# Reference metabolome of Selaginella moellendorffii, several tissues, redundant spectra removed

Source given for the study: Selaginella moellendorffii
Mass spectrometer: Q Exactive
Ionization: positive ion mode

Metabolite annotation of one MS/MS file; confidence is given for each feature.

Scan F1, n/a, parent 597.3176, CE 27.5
85.029 4 C4H5O2+
144.081 11 C10H10N+
158.097 4 C11H12N+
160.113 3
167.070 4 C9H11O3+
170.097 21 C12H12N+
171.104 7
201.139 7 C13H17N2+
202.146 6
203.155 3
240.176 3
271.218 4 C18H27N2+
435.265 84 C27H35N2O3+
579.305 4
597.318 100 C33H45N2O8+ (precursor)
ID: Ion C33H45N2O8+, likely [M+H]+ of C33H44N2O8; structure open.

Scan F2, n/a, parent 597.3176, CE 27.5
81.071 7 C6H9+
82.074 2
85.029 4 C4H5O2+
97.029 2
120.081 2
144.081 10 C10H10N+
146.097 2
158.096 4 C11H12N+
170.096 25 C12H12N+
171.104 8 C12H13N+•
201.139 7 C13H17N2+
202.147 7
203.154 4 C13H19N2+
240.175 3 C17H22N+
271.217 4 C18H27N2+
392.223 2
435.264 75 C27H35N2O3+
597.318 100 C33H45N2O8+ (precursor)
ID: Ion C33H45N2O8+, likely [M+H]+ of C33H44N2O8; structure open.

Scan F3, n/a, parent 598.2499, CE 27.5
167.071 14 C9H11O3+
217.086 17 C13H13O3+
229.086 6 C14H13O3+
233.097 5 C17H13O+
247.075 7 C17H11O2+
263.106 8
264.078 6
279.101 14 C18H15O3+
291.102 12 C19H15O3+
307.096 8 C19H15O4+
308.105 7
336.099 5
337.107 6
351.121 6
353.102 11
368.125 21
383.149 96
401.160 100 C22H25O7+
ID: Ion C28H40NO13+, likely [M+NH4]+ of C28H36O13; structure open.

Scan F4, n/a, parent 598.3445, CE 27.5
60.045 58 C2H6NO+
67.055 5 C5H7+
69.034 6 C4H5O+
81.034 7 C5H5O+
81.071 8 C6H9+
85.029 12 C4H5O2+
95.086 7 C7H11+
102.056 5 C4H8NO2+
104.071 4 C4H10NO2+
109.029 6 C6H5O2+
109.102 5 C8H13+
127.039 11 C6H7O3+
278.248 9 C18H32NO+
296.258 7
314.269 8 C18H36NO3+
332.279 9 C18H38NO4+
350.291 6 C18H40NO5+
598.345 100 C27H52NO13+ (precursor)
ID: Ion C27H52NO13+, likely [M+H]+ of C27H51NO13; structure open.

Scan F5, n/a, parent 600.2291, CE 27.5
149.060 37 C9H9O2+
153.055 23 C8H9O3+
167.070 71 C9H11O3+
173.060 19 C11H9O2+
177.054 44 C10H9O3+
180.078 20 C10H12O3+•
181.086 16 C10H13O3+
191.070 36 C11H11O3+
192.078 39 C11H12O3+•
201.055 28 C12H9O3+
204.042 30 C11H8O4+•
209.081 65 C11H13O4+
219.065 100 C12H11O4+
249.075 48 C13H13O5+
249.112 20 C14H17O4+
373.128 38 C20H21O7+
385.128 31
403.137 25
ID: Ion C27H38NO14+, likely [M+NH4]+ of C27H34O14; structure open.

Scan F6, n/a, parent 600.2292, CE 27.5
91.055 12 C7H7+
103.055 7 C8H7+
119.049 13 C8H7O+
131.049 30 C9H7O+
137.060 29 C8H9O2+
147.044 15 C9H7O2+
161.060 7 C10H9O2+
162.067 8
163.039 22 C9H7O3+
163.075 40 C10H11O2+
179.070 18 C10H11O3+
180.042 8
195.065 18 C10H11O4+
223.060 100 C11H11O5+
249.112 60 C14H17O4+
353.102 21
385.128 13
387.143 7
ID: Ion C27H38NO14+, likely [M+NH4]+ of C27H34O14; structure open.

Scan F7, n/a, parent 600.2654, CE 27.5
105.070 2
133.065 3
161.060 9 C10H9O2+
167.070 100 C9H11O3+
193.086 12 C11H13O3+
211.097 17 C11H15O4+
ID: Ion C28H42NO13+, likely [M+NH4]+ of C28H38O13; structure open.
Candidates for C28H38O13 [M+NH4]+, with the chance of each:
COc1cc(C=CCO)cc(OC)c1OC(CO)Cc1cc(OC)c(OC2OC(CO)C(O)C(O)C2O)c(OC)c1 (in silico), p=7%
COc1cc(CC(COC2OC(CO)C(O)C(O)C2O)Oc2c(OC)cc(C=CCO)cc2OC)cc(OC)c1O (in silico), p=4%
other, p=89%

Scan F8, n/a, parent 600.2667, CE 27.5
85.029 3
119.050 2
131.085 3
147.044 2
159.081 8 C11H11O+
161.096 3
163.039 3
170.096 3
179.071 2
187.075 11 C12H11O2+
189.091 5 C12H13O2+
204.078 3
219.101 4
223.060 13 C11H11O5+
231.102 4
249.112 100 C14H17O4+
267.123 8 C14H19O5+
ID: Ion C28H42NO13+, likely [M+NH4]+ of C28H38O13; structure open. Class: Lignan glycosides.
Candidates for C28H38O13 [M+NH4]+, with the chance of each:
Lyoniresinol 9'-glucoside, COc1cc(C2c3c(cc(OC)c(O)c3OC)CC(CO)C2COC2OC(CO)C(O)C(O)C2O)cc(OC)c1O, p=26%
Lyoniresinol 9-glucoside, COc1cc(C2c3c(cc(OC)c(O)c3OC)CC(COC3OC(CO)C(O)C(O)C3O)C2CO)cc(OC)c1O, p=7%
other, p=67%

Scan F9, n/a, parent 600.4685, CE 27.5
57.071 61 C4H9+
69.071 4
71.086 34 C5H11+
73.065 5 C4H9O+
83.086 5 C6H11+
85.102 29 C6H13+
89.060 100 C4H9O2+
111.117 5 C8H15+
133.086 37 C6H13O3+
171.200 4
177.112 9 C8H17O4+
221.138 5 C10H21O5+
297.176 4
301.275 5 C18H37O3+
415.253 6
477.446 4
583.442 87 C30H63O10+
600.471 81 C30H66NO10+ (precursor)
ID: [M+NH4]+ of C30H62O10: Polidocanol, CCCCCCCCCCCCOCCOCCOCCOCCOCCOCCOCCOCCOCCO, or an isomer much like it. Class: Organooxygen compounds.
Candidates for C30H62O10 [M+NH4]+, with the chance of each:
Polidocanol, CCCCCCCCCCCCOCCOCCOCCOCCOCCOCCOCCOCCOCCO, p=90%
other, p=10%

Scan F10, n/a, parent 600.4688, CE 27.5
57.071 48 C4H9+
69.071 5
71.086 39 C5H11+
73.066 7 C4H9O+
83.086 2
85.102 23 C6H13+
87.045 9
89.060 100 C4H9O2+
97.102 5
117.091 5 C6H13O2+
133.086 36 C6H13O3+
177.112 11 C8H17O4+
221.140 2
257.249 6 C16H33O2+
301.274 9 C18H37O3+
415.255 11
583.442 57 C30H63O10+
600.470 67 C30H66NO10+ (precursor)
ID: [M+NH4]+ of Polidocanol (C30H62O10); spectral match. CCCCCCCCCCCCOCCOCCOCCOCCOCCOCCOCCOCCOCCO Branching and double-bond position are not determined by this spectrum. Compound class: Organooxygen compounds.

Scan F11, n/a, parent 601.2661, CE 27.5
122.097 100 C8H12N+
136.076 6 C8H10NO+
150.091 11 C9H12NO+
268.852 4
317.115 6
415.836 5
452.182 9 C24H26N3O6+
515.508 5
528.476 6
573.274 8 C32H37N4O6+
601.268 30 C33H37N4O7+ (precursor)
ID: Ion C33H37N4O7+, likely [M+H]+ of C33H36N4O7; structure open. Class: Tetrapyrroles and derivatives.

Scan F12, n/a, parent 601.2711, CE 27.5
57.034 17 C3H5O+
67.055 44 C5H7+
69.034 25 C4H5O+
73.029 45 C3H5O2+
83.086 7 C6H11+
85.029 64 C4H5O2+
85.065 20 C5H9O+
97.029 60 C5H5O2+
109.029 7 C6H5O2+
109.102 100 C8H13+
115.039 35 C5H7O3+
127.039 23 C6H7O3+
127.112 50 C8H15O+
145.050 23 C6H9O4+
241.071 8 C11H13O6+
259.082 11 C11H15O7+
295.103 34 C11H19O9+
325.112 11
ID: The ion is C25H45O16+.

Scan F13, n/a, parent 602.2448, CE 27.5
85.029 6 C4H5O2+
131.049 26 C9H7O+
137.060 61 C8H9O2+
147.044 12 C9H7O2+
151.075 12 C9H11O2+
163.075 38 C10H11O2+
165.055 15 C9H9O3+
167.070 12 C9H11O3+
177.055 5 C10H9O3+
179.070 100 C10H11O3+
193.086 5 C11H13O3+
197.081 7 C10H13O4+
225.076 90 C11H13O5+
341.122 12
355.117 19
361.164 9 C20H25O6+
387.144 13
389.160 13 C21H25O7+
ID: Ion C27H40NO14+, likely [M+NH4]+ of C27H36O14; structure open. Class: Lignan glycosides.

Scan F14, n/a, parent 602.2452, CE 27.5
119.050 4
137.060 13 C8H9O2+
147.044 6 C9H7O2+
151.075 5 C9H11O2+
165.055 9 C9H9O3+
167.070 3
179.070 57 C10H11O3+
183.065 2
197.081 5 C10H13O4+
225.076 100 C11H13O5+
355.117 3
387.145 3
ID: Ion C27H40NO14+, likely [M+NH4]+ of C27H36O14; structure open. Class: Lignan glycosides.

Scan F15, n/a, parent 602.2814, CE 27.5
167.070 100 C9H11O3+
193.086 4 C11H13O3+
211.096 21 C11H15O4+
ID: Ion C28H44NO13+, likely [M+NH4]+ of C28H40O13; structure open.
Candidates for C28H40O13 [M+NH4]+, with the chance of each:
COc1cc(CCCO)cc(OC)c1OC(CO)Cc1cc(OC)c(OC2OC(CO)C(O)C(O)C2O)c(OC)c1, p=14%
COc1cc(CC(COC2OC(CO)C(O)C(O)C2O)Oc2c(OC)cc(CCCO)cc2OC)cc(OC)c1O (in silico), p=5%
COc1cc(CC(CO)C(COC2OC(CO)C(O)C(O)C2O)Cc2cc(OC)c(O)c(OC)c2)cc(OC)c1O, p=3%
other, p=78%

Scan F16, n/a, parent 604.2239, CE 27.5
70.066 14
121.065 17 C8H9O+
131.049 17 C9H7O+
149.060 48 C9H9O2+
153.091 12 C9H13O2+
167.071 13 C9H11O3+
177.055 38 C10H9O3+
179.070 22 C10H11O3+
180.078 19 C10H12O3+•
181.086 22 C10H13O3+
191.070 88 C11H11O3+
192.078 48 C11H12O3+•
197.045 20 C9H9O5+
209.081 100 C11H13O4+
276.086 16
322.093 17 C15H16NO7+
377.122 12
389.123 12
ID: Ion C26H38NO15+, likely [M+NH4]+ of C26H34O15; structure open.

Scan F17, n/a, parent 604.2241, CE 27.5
93.034 13 C6H5O+
121.065 20 C8H9O+
131.049 15 C9H7O+
149.060 47 C9H9O2+
153.091 13 C9H13O2+
163.075 12 C10H11O2+
167.070 13 C9H11O3+
177.055 37 C10H9O3+
179.070 21 C10H11O3+
180.078 19 C10H12O3+•
181.086 25 C10H13O3+
191.070 89 C11H11O3+
192.078 52 C11H12O3+•
193.085 11 C11H13O3+
197.045 20 C9H9O5+
209.081 100 C11H13O4+
377.123 15 C19H21O8+
389.122 12
ID: Ion C26H38NO15+, likely [M+NH4]+ of C26H34O15; structure open.

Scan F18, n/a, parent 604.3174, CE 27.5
57.035 22 C3H5O+
61.029 11 C2H5O2+
69.034 40 C4H5O+
73.029 52 C3H5O2+
85.029 100 C4H5O2+
97.029 85 C5H5O2+
109.029 10 C6H5O2+
115.039 46 C5H7O3+
127.039 37 C6H7O3+
133.050 8 C5H9O4+
145.050 35 C6H9O4+
163.060 18 C6H11O5+
223.060 8 C11H11O5+
241.070 8 C11H13O6+
259.081 15 C11H15O7+
294.170 7 C16H24NO4+
295.103 40 C11H19O9+
325.114 10 C12H21O10+
ID: Ion C25H50NO15+, likely [M+NH4]+ of C25H46O15; structure open. Class: Fatty Acyls.

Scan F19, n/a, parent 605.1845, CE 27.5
83.011 1 C2H4NaO2+
84.018 1
95.011 4 C3H4NaO2+
96.019 1
112.013 1
113.021 6 C3H6NaO3+
157.047 2 C5H10NaO4+
167.031 1 C6H8NaO4+
175.036 1 C8H8NaO3+
185.042 13 C6H10NaO5+
185.057 2 C10H10NaO2+
201.037 1 C6H10NaO6+
219.063 1 C10H12NaO4+
246.050 7 C11H11NaO5+•
351.105 5 C15H20NaO8+
365.121 7 C16H22NaO8+
564.975 1
605.184 100 C27H34NaO14+ (precursor)
ID: Ion C27H34NaO14+, likely [M+Na]+ of C27H34O14; structure open. Class: Lignan glycosides.
Candidates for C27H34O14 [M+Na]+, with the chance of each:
COc1cc(C(O)C(CO)Oc2c(OC)cc(C=CC(=O)O)cc2OC)ccc1OC1OC(CO)C(O)C(O)C1O (in silico), p=8%
COc1cc(C(O)C(COC2OC(CO)C(O)C(O)C2O)Oc2c(OC)cc(C=CC(=O)O)cc2OC)ccc1O (in silico), p=4%
other, p=88%

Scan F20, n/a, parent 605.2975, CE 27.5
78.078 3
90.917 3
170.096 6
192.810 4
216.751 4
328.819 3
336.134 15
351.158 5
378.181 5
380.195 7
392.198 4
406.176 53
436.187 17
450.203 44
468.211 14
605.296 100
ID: Unknown.
